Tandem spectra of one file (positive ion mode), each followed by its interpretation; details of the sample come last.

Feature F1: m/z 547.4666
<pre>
'93.0693','14' = C7H9+
'95.0850','100' = C7H11+
'97.1007','17' = C7H13+
'107.0849','12' = C8H11+
'109.1005','63' = C8H13+
'111.1162','14' = C8H15+
'121.1003','23' = C9H13+
'123.1161','38' = C9H15+
'133.1003','12' = C10H13+
'135.1159','15' = C10H15+
'137.1316','19' = C10H17+
'211.2040','18' = C14H27O+
'263.2350','24' = C18H31O+
'547.4682','68' = C35H63O4+ (precursor)
</pre>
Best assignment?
The ion is C35H63O4+. Likely class: Glycerolipids. Observed at 4094 s.

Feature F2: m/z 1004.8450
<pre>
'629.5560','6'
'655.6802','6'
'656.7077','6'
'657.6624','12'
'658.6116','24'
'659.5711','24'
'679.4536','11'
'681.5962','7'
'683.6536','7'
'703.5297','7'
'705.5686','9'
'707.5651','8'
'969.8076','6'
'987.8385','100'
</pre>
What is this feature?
Not annotated. Observed at 4238 s.

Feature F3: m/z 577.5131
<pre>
'93.0693','10' = C7H9+
'95.0850','80' = C7H11+
'97.1006','33' = C7H13+
'109.1005','56' = C8H13+
'111.1162','15' = C8H15+
'121.1003','30' = C9H13+
'123.1161','28' = C9H15+
'135.1158','30' = C10H15+
'137.1314','12' = C10H17+
'149.1314','16' = C11H17+
'239.2349','15' = C16H31O+
'247.2402','12' = C18H31+
'265.2506','24' = C18H33O+
'577.5145','100' = C37H69O4+ (precursor)
</pre>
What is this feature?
The ion is C37H69O4+. Likely class: Glycerolipids. Observed at 4252 s.

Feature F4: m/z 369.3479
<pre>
'95.0850','38' = C7H11+
'109.1006','44' = C8H13+
'121.1004','20' = C9H13+
'123.1161','22' = C9H15+
'133.1003','21' = C10H13+
'135.1159','50' = C10H15+
'147.1158','75' = C11H15+
'149.1314','25' = C11H17+
'161.1314','58' = C12H17+
'175.1469','24' = C13H19+
'203.1779','16' = C15H23+
'215.1778','22' = C16H23+
'259.2402','20' = C19H31+
'369.3489','100' = C27H45+ (precursor)
</pre>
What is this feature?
The ion is C27H45+. Likely class: Steroids and steroid derivatives. Observed at 4263 s.

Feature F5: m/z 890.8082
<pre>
'563.5760','2'
'565.5561','6'
'575.5487','8'
'577.5511','43' = C38H73O3+
'589.5492','8' = C39H73O3+
'591.5526','100'
'592.3368','4'
'593.5745','13'
'603.5305','42' = C39H71O4+
'605.5648','4'
'617.5505','48'
'873.8186','19'
</pre>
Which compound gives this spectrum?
The ion is C56H108NO6+. Likely class: Glycerolipids. Observed at 4263 s.

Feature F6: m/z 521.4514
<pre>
'93.0692','17' = C7H9+
'95.0849','100' = C7H11+
'97.1006','30' = C7H13+
'107.0848','13' = C8H11+
'109.1005','60' = C8H13+
'111.0798','4'
'111.1162','9' = C8H15+
'121.1003','33' = C9H13+
'123.1161','19' = C9H15+
'135.1158','28' = C10H15+
'137.1313','5' = C10H17+
'139.1108','3'
'149.1313','10' = C11H17+
'183.1727','5' = C12H23O+
</pre>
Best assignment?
The ion is C33H61O4+. Likely class: Glycerolipids. Observed at 4147 s.

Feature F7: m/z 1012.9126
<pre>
'95.0850','78' = C7H11+
'97.1006','33' = C7H13+
'109.1004','51' = C8H13+
'121.1002','43' = C9H13+
'123.1161','35' = C9H15+
'135.1159','27' = C10H15+
'184.0720','24' = C9H12O4+•
'265.2506','27' = C18H33O+
'603.5293','47' = C39H71O4+
'629.5416','40'
'631.5598','32' = C41H75O4+
'685.6074','32' = C45H81O4+
'687.6207','40'
'713.6378','100' = C47H85O4+
</pre>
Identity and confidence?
The ion is C65H122NO6+. Likely class: Glycerolipids. Observed at 4361 s.

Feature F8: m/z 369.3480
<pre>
'95.0849','6' = C7H11+
'109.1005','8' = C8H13+
'135.1158','12' = C10H15+
'147.1157','18' = C11H15+
'149.1313','6' = C11H17+
'161.1313','16' = C12H17+
'175.1467','9' = C13H19+
'189.1621','5' = C14H21+
'203.1779','5' = C15H23+
'215.1777','6' = C16H23+
'233.2244','5' = C17H29+
'243.2086','7' = C18H27+
'259.2399','6' = C19H31+
'369.3487','100' = C27H45+ (precursor)
</pre>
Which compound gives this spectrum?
The ion is C27H45+. Likely class: Steroids and steroid derivatives. Observed at 4318 s.

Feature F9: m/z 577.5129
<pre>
'93.0694','12' = C7H9+
'95.0850','100' = C7H11+
'97.1006','44' = C7H13+
'107.0850','11' = C8H11+
'109.1005','66' = C8H13+
'111.1162','16' = C8H15+
'121.1003','36' = C9H13+
'123.1161','28' = C9H15+
'135.1158','37' = C10H15+
'137.1315','11' = C10H17+
'149.1313','15' = C11H17+
'239.2350','14' = C16H31O+
'265.2505','19' = C18H33O+
'577.5142','65' = C37H69O4+ (precursor)
</pre>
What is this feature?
C37H69O4+; most likely C37H70O5 as [M+H-H2O]+. No structure assigned. Likely class: Glycerolipids. Observed at 4319 s.

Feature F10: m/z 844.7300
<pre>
'95.0850','23' = C7H11+
'97.1006','5' = C7H13+
'109.1005','15' = C8H13+
'121.1004','9' = C9H13+
'123.1160','11' = C9H15+
'135.1159','5' = C10H15+
'137.1316','7' = C10H17+
'184.0719','38'
'211.2037','8' = C14H27O+
'245.2244','5' = C18H29+
'263.2348','17' = C18H31O+
'547.4679','100' = C35H63O4+
'573.4825','10' = C37H65O4+
'599.4986','43' = C39H67O4+
</pre>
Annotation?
[M+NH4]+ of TG 50:4, C53H94O6 (rule-based lipid annotation). Only the total of carbons and double bonds is known. Observed at 4108 s.

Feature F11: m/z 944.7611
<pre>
'91.0537','25' = C7H7+
'93.0694','27' = C7H9+
'95.0849','53' = C7H11+
'105.0693','25' = C8H9+
'107.0848','25' = C8H11+
'109.1005','39' = C8H13+
'119.0850','30' = C9H11+
'121.1003','33' = C9H13+
'123.1162','28' = C9H15+
'133.1002','34' = C10H13+
'263.2347','30' = C18H31O+
'337.2710','24' = C21H37O3+
'599.4990','100' = C39H67O4+
'647.4967','48' = C43H67O4+
</pre>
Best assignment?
triacylglycerol; TG 58:10; C61H98O6; [M+NH4]+. Observed at 4098 s.

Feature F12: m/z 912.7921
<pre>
'91.0538','48' = C7H7+
'95.0850','93' = C7H11+
'105.0693','38' = C8H9+
'109.1005','68' = C8H13+
'119.0847','41' = C9H11+
'121.1003','46' = C9H13+
'131.0847','46' = C10H11+
'133.1002','41' = C10H13+
'203.1776','51' = C15H23+
'313.2728','35' = C19H37O3+
'565.5150','95' = C36H69O4+
'591.5292','100' = C38H71O4+
'625.5135','62' = C41H69O4+
'639.5290','99' = C42H71O4+
</pre>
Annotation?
Level 3: TG 55:5 | C58H102O6 | [M+NH4]+. Observed at 4218 s.

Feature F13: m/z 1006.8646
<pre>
'91.0537','35' = C7H7+
'93.0694','46' = C7H9+
'95.0850','100' = C7H11+
'107.0848','35' = C8H11+
'109.1006','73' = C8H13+
'119.0848','34' = C9H11+
'121.1004','67' = C9H13+
'123.1160','33' = C9H15+
'131.0845','33' = C10H11+
'133.1002','33' = C10H13+
'135.1161','38' = C10H15+
'660.5990','36' = C43H80O4+•
'661.6012','33'
'707.5917','48' = C47H79O4+
</pre>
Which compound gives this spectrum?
Tentative composition C65H116NO6+. Observed at 4276 s.

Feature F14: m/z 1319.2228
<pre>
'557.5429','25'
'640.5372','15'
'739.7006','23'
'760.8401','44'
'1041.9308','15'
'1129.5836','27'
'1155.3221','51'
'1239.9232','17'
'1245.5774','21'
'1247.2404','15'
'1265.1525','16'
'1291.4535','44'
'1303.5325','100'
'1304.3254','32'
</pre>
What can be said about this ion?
No annotation. Observed at 4353 s.

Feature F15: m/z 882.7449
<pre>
'91.0536','48' = C7H7+
'93.0693','45' = C7H9+
'95.0849','100' = C7H11+
'105.0692','31' = C8H9+
'107.0848','39' = C8H11+
'109.1005','52' = C8H13+
'117.0690','30' = C9H9+
'119.0848','35' = C9H11+
'121.1003','45' = C9H13+
'123.1160','30' = C9H15+
'131.0846','41' = C10H11+
'133.1001','34' = C10H13+
'135.1158','33' = C10H15+
'184.0720','43' = C9H12O4+•
</pre>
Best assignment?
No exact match. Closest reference: TG 52:7 ([M+NH4]+ 866.7232), shifted by +16.0313 (+CH4). (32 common, 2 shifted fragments) So [M+NH4]+ of C56H96O6. The link is tentative. Observed at 4120 s.

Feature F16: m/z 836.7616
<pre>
'95.0849','23' = C7H11+
'97.1006','9' = C7H13+
'109.1005','16' = C8H13+
'123.1159','10' = C9H15+
'184.0715','9'
'239.2351','13' = C16H31O+
'265.2505','7' = C18H33O+
'313.2713','9' = C19H37O3+
'537.4835','49' = C34H65O4+
'549.4839','13' = C35H65O4+
'551.4986','36' = C35H67O4+
'563.4987','100' = C36H67O4+
'577.5146','33' = C37H69O4+
'591.5300','14' = C38H71O4+
</pre>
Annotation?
Level 3: TG 49:1 | C52H98O6 | [M+NH4]+. Observed at 4220 s.

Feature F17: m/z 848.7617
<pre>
'95.0849','16' = C7H11+
'97.1004','5' = C7H13+
'109.1003','13' = C8H13+
'121.1003','4' = C9H13+
'123.1158','9' = C9H15+
'137.1314','4' = C10H17+
'239.2345','14' = C16H31O+
'263.2345','8' = C18H31O+
'313.2707','7' = C19H37O3+
'549.4830','9' = C35H65O4+
'551.4982','65' = C35H67O4+
'575.4985','100' = C37H67O4+
'577.5156','5' = C37H69O4+
'603.5273','3'
</pre>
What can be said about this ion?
Lipid: TG 50:2 (C53H98O6, [M+NH4]+). Observed at 4220 s.

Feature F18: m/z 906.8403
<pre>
'95.0850','23' = C7H11+
'97.1006','13' = C7H13+
'109.1005','17' = C8H13+
'121.1003','7' = C9H13+
'123.1160','12' = C9H15+
'135.1156','8' = C10H15+
'137.1315','6' = C10H17+
'265.2505','13' = C18H33O+
'267.2666','8' = C18H35O+
'577.5146','24' = C37H69O4+
'579.5283','7'
'605.5461','100' = C39H73O4+
'607.5615','69' = C39H75O4+
'633.5775','42' = C41H77O4+
</pre>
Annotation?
[M+NH4]+ of TG 54:1, C57H108O6 (rule-based lipid annotation). Observed at 4339 s.

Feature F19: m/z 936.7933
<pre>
'91.0536','53' = C7H7+
'93.0693','39' = C7H9+
'95.0850','100' = C7H11+
'105.0691','44' = C8H9+
'109.1004','66' = C8H13+
'119.0849','56' = C9H11+
'121.1002','59' = C9H13+
'131.0845','54' = C10H11+
'133.1000','55' = C10H13+
'135.1159','41' = C10H15+
'145.0998','38' = C11H13+
'589.5149','38' = C38H69O4+
'603.5290','81' = C39H71O4+
'637.5149','39' = C42H69O4+
</pre>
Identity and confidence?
triacylglycerol; TG 57:7; C60H102O6; [M+NH4]+. Observed at 4189 s.

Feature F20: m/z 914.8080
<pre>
'95.0850','51' = C7H11+
'97.1005','21' = C7H13+
'109.1005','36' = C8H13+
'121.1003','27' = C9H13+
'123.1160','22' = C9H15+
'135.1158','25' = C10H15+
'149.1311','15' = C11H17+
'263.2348','16' = C18H31O+
'265.2509','20' = C18H33O+
'589.5148','17' = C38H69O4+
'601.5146','75' = C39H69O4+
'603.5298','14' = C39H71O4+
'615.5302','100' = C40H71O4+
'617.5457','100' = C40H73O4+
</pre>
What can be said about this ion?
Lipid: TG 55:4 (C58H104O6, [M+NH4]+). Only the total of carbons and double bonds is known. Observed at 4234 s.

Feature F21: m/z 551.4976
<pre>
'95.0850','100' = C7H11+
'97.1006','30' = C7H13+
'109.1005','66' = C8H13+
'111.1163','7' = C8H15+
'123.1160','35' = C9H15+
'125.1315','4' = C9H17+
'137.1315','16' = C10H17+
'151.1469','6' = C11H19+
'165.1627','4'
'221.2244','5' = C16H29+
'239.2350','22' = C16H31O+
'551.4989','53' = C35H67O4+ (precursor)
</pre>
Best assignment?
The ion is C35H67O4+. Likely class: Glycerolipids. Observed at 4206 s.

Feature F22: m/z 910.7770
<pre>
'91.0537','50' = C7H7+
'95.0851','100' = C7H11+
'109.1006','75' = C8H13+
'119.0848','55' = C9H11+
'121.1004','65' = C9H13+
'131.0846','53' = C10H11+
'135.1158','46' = C10H15+
'201.1622','46' = C15H21+
'313.2727','49' = C19H37O3+
'563.4991','86' = C36H67O4+
'577.5148','98' = C37H69O4+
'611.4987','61' = C40H67O4+
'625.5141','49' = C41H69O4+
'637.5142','83' = C42H69O4+
</pre>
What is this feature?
Level 3: TG 55:6 | C58H100O6 | [M+NH4]+. Observed at 4171 s.

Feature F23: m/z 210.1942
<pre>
'96.0803','8' = C6H10N+
'98.0958','29' = C6H12N+
'113.1065','11' = C6H13N2+ (loss of C6H11N)
'138.1267','43' = C9H16N+ (loss of C3H8N2)
'148.1108','7'
'149.1187','12' = C10H15N+•
'150.0903','15'
'153.1089','5'
'153.1374','100' = C9H17N2+ (loss of C3H7N)
'164.1057','8'
'168.1008','4'
'192.1370','3'
'193.1685','13' = C12H21N2+ (loss of NH3)
'210.1941','6' = C12H24N3+ (precursor)
</pre>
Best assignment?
C12H24N3+; most likely C12H23N3 as [M+H]+. No structure assigned. Observed at 4335 s.

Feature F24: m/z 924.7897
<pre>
'93.0694','37' = C7H9+
'95.0850','86' = C7H11+
'107.0849','31' = C8H11+
'109.1005','56' = C8H13+
'121.1005','52' = C9H13+
'133.1002','30' = C10H13+
'135.1159','38' = C10H15+
'575.4990','50' = C37H67O4+
'578.5176','29'
'579.5193','32'
'601.5152','70' = C39H69O4+
'625.5128','71' = C41H69O4+
'627.5295','100' = C41H71O4+
'651.5292','52' = C43H71O4+
</pre>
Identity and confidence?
The ion is C59H106NO6+. Likely class: Glycerolipids. Observed at 4187 s.

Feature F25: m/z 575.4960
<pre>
'91.0537','9' = C7H7+
'93.0693','23' = C7H9+
'95.0850','100' = C7H11+
'97.1006','18' = C7H13+
'107.0849','16' = C8H11+
'109.1005','60' = C8H13+
'119.0848','9' = C9H11+
'121.1004','23' = C9H13+
'123.1161','27' = C9H15+
'133.1002','11' = C10H13+
'135.1159','15' = C10H15+
'137.1315','11' = C10H17+
'149.1313','8' = C11H17+
'161.1314','8' = C12H17+
</pre>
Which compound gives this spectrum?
C37H67O4+; most likely C37H68O5 as [M+H-H2O]+. No structure assigned. Likely class: Glycerolipids. Observed at 4149 s.

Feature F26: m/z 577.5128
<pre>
'93.0694','10' = C7H9+
'95.0850','83' = C7H11+
'97.1007','40' = C7H13+
'107.0849','10' = C8H11+
'109.1006','58' = C8H13+
'111.1162','17' = C8H15+
'121.1004','32' = C9H13+
'123.1161','28' = C9H15+
'135.1159','31' = C10H15+
'137.1315','14' = C10H17+
'149.1315','16' = C11H17+
'239.2352','16' = C16H31O+
'265.2509','24' = C18H33O+
'577.5149','100' = C37H69O4+ (precursor)
</pre>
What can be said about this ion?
C37H69O4+; most likely C37H70O5 as [M+H-H2O]+. No structure assigned. Likely class: Glycerolipids. Observed at 4198 s.

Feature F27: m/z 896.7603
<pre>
'549.4948','2'
'550.4894','5'
'551.4870','5'
'573.5088','3'
'575.5940','3'
'597.4932','18'
'599.5007','37' = C39H67O4+
'601.5283','24'
'623.5453','4'
'625.5922','5'
'651.5533','2'
'861.7368','7'
'879.7103','100'
'880.4822','3'
</pre>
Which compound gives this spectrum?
Lipid: TG 54:6 (C57H98O6, [M+NH4]+). Observed at 4136 s.

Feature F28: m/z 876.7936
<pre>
'95.0850','18' = C7H11+
'97.1006','8' = C7H13+
'109.1005','14' = C8H13+
'121.1004','8' = C9H13+
'123.1161','8' = C9H15+
'135.1159','8' = C10H15+
'137.1315','5' = C10H17+
'239.2347','9' = C16H31O+
'265.2508','16' = C18H33O+
'551.5002','8' = C35H67O4+
'575.4996','20' = C37H67O4+
'577.5147','100' = C37H69O4+
'579.5305','19' = C37H71O4+
'603.5302','76' = C39H71O4+
</pre>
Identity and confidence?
Level 3: TG 52:2 | C55H102O6 | [M+NH4]+. Observed at 4251 s.

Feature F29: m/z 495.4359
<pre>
'95.0850','100' = C7H11+
'97.1006','19' = C7H13+
'109.1005','73' = C8H13+
'111.1161','8' = C8H15+
'123.1160','29' = C9H15+
'137.1314','9' = C10H17+
'151.1469','2'
'165.1628','6' = C12H21+
'183.1729','21' = C12H23O+
'211.2040','9' = C14H27O+
'239.2351','7' = C16H31O+
'495.4369','52' = C31H59O4+ (precursor)
</pre>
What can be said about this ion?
The ion is C31H59O4+. Likely class: Glycerolipids. Observed at 4141 s.

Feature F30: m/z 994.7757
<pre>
'91.0535','100' = C7H7+
'93.0692','63' = C7H9+
'95.0850','67' = C7H11+
'105.0691','77' = C8H9+
'107.0847','48' = C8H11+
'109.1005','37' = C8H13+
'117.0690','50' = C9H9+
'119.0847','72' = C9H11+
'121.1004','61' = C9H13+
'131.0847','78' = C10H11+
'133.1003','71' = C10H13+
'145.1001','48' = C11H13+
'147.1156','37' = C11H15+
'649.5110','45'
</pre>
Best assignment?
Level 3: TG 62:13 | C65H100O6 | [M+NH4]+. Only the total of carbons and double bonds is known. Observed at 4096 s.

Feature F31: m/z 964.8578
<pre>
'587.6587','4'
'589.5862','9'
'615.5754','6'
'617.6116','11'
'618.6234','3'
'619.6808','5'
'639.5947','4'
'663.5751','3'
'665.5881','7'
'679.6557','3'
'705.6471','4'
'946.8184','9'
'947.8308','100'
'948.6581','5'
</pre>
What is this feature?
No annotation. Observed at 4309 s.

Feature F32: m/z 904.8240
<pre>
'95.0850','25' = C7H11+
'97.1006','12' = C7H13+
'109.1005','20' = C8H13+
'121.1002','10' = C9H13+
'123.1160','11' = C9H15+
'135.1158','10' = C10H15+
'265.2504','19' = C18H33O+
'575.5001','8' = C37H67O4+
'577.5156','9' = C37H69O4+
'579.5292','12' = C37H71O4+
'603.5300','100' = C39H71O4+
'605.5458','100' = C39H73O4+
'607.5612','30' = C39H75O4+
'631.5606','29' = C41H75O4+
</pre>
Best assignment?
Level 3: TG 54:2 | C57H106O6 | [M+NH4]+. Observed at 4300 s.

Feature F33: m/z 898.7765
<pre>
'93.0694','7' = C7H9+
'95.0850','25' = C7H11+
'97.1006','7' = C7H13+
'107.0848','8' = C8H11+
'109.1005','20' = C8H13+
'121.1003','13' = C9H13+
'123.1161','14' = C9H15+
'135.1158','12' = C10H15+
'149.1314','8' = C11H17+
'263.2348','16' = C18H31O+
'265.2510','12' = C18H33O+
'552.5031','7'
'599.4991','50' = C39H67O4+
'601.5149','100' = C39H69O4+
</pre>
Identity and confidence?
[M+NH4]+ of TG 54:5, C57H100O6 (rule-based lipid annotation). Only the total of carbons and double bonds is known. Observed at 4172 s.

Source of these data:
Species: Mus musculus
Study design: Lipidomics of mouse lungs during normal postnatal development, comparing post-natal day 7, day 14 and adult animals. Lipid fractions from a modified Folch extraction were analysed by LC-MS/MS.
Material: lung
Strain: C57BL/6J
Method: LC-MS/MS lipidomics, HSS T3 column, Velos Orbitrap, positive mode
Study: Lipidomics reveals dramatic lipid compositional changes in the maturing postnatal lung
